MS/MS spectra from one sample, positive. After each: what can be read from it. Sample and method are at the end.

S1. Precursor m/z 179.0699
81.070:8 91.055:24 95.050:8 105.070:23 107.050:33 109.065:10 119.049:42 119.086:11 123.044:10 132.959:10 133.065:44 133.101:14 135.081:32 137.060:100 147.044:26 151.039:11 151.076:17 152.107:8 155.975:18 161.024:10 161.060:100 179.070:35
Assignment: Ion formula C10H11O3+; adduct and structure open. RT 36 s.

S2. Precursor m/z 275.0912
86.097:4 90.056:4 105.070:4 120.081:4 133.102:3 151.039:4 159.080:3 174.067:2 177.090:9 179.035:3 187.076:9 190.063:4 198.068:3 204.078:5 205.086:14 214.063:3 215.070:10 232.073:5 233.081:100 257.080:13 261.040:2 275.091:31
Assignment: Fragments: 233.081 C13H13O4+, 215.070 C13H11O3+, 205.086 C12H13O3+. Ion formula C15H15O5+; adduct and structure open. RT 49 s.

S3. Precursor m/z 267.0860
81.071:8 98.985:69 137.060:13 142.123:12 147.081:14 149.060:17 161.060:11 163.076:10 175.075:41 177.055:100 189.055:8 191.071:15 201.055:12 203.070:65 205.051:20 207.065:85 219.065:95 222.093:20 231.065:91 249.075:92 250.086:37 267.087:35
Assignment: Peaks explained: 219.065 C12H11O4+, 177.055 C10H9O3+. Ion formula C13H15O6+; adduct and structure open. RT 69 s.

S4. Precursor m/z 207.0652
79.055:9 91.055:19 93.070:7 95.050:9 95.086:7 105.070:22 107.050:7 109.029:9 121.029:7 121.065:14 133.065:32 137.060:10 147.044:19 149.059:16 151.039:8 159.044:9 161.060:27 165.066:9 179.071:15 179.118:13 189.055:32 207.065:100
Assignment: Fragments: 189.055 C11H9O3+, 161.060 C10H9O2+, 133.065 C9H9O+. Ion formula C11H11O4+; adduct and structure open. RT 59 s.

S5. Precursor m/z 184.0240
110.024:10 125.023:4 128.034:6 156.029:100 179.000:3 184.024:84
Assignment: Fragments: 156.029 C6H6NO4+, 128.034 C5H6NO3+, 110.024 C5H4NO2+. Ion formula C7H6NO5+; adduct and structure open. RT 75 s.

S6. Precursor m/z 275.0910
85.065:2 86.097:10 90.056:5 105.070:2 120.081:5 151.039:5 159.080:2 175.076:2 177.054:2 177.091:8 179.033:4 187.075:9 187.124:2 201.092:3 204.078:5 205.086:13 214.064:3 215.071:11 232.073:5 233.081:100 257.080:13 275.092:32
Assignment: Peaks explained: 233.081 C13H13O4+, 205.086 C12H13O3+. Ion formula C15H15O5+; adduct and structure open. RT 74 s.

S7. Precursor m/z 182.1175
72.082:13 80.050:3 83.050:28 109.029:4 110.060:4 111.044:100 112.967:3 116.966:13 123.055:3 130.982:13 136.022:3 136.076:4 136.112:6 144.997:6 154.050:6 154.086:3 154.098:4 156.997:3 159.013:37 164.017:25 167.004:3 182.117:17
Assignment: Ion formula C10H16NO2+; adduct and structure open. Another ion of the same compound would help confirm this. RT 84 s.

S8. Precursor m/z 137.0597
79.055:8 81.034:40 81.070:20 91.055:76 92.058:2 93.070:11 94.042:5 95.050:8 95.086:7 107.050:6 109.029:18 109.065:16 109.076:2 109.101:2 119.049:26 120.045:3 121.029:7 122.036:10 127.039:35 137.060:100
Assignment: Assigned ions: 119.049 C8H7O+, 91.055 C7H7+, 81.070 C6H9+, 81.034 C5H5O+. Ion formula C8H9O2+; adduct and structure open. RT 71 s.

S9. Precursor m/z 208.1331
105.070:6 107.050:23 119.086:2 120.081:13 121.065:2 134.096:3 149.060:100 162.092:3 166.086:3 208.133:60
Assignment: Ion formula C12H18NO2+; adduct and structure open. RT 76 s.
Chance of each structure: C[N+](C)(C)Cc1ccc(CC(=O)O)cc1 as [M]+ (in silico) (10%); Phenylalanine betaine, C[N+](C)(C)C(Cc1ccccc1)C(=O)[O-] as [M]+ (5%); none of these (85%)

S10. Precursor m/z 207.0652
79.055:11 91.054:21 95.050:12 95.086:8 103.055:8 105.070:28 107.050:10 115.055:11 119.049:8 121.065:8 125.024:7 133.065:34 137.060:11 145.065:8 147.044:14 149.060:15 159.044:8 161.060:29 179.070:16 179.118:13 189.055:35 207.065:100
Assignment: Fragment formulas: 189.055 C11H9O3+, 161.060 C10H9O2+, 133.065 C9H9O+. Ion formula C11H11O4+; adduct and structure open. RT 93 s.

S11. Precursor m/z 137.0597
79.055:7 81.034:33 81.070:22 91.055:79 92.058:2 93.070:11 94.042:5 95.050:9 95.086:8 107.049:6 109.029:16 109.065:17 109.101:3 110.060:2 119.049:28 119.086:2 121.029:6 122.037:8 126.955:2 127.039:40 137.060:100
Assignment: Fragment formulas: 91.055 C7H7+, 81.034 C5H5O+. Ion formula C8H9O2+; adduct and structure open. RT 45 s.

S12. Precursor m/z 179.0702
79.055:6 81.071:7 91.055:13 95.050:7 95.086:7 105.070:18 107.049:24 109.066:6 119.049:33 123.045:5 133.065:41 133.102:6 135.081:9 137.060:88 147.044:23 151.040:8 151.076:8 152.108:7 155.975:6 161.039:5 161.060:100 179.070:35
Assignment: Assigned ions: 161.060 C10H9O2+, 147.044 C9H7O2+, 137.060 C8H9O2+, 133.065 C9H9O+, 119.049 C8H7O+, 107.049 C7H7O+. Ion formula C10H11O3+; adduct and structure open. RT 60 s.

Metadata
Instrument: Q Exactive
Run type: blank
Project: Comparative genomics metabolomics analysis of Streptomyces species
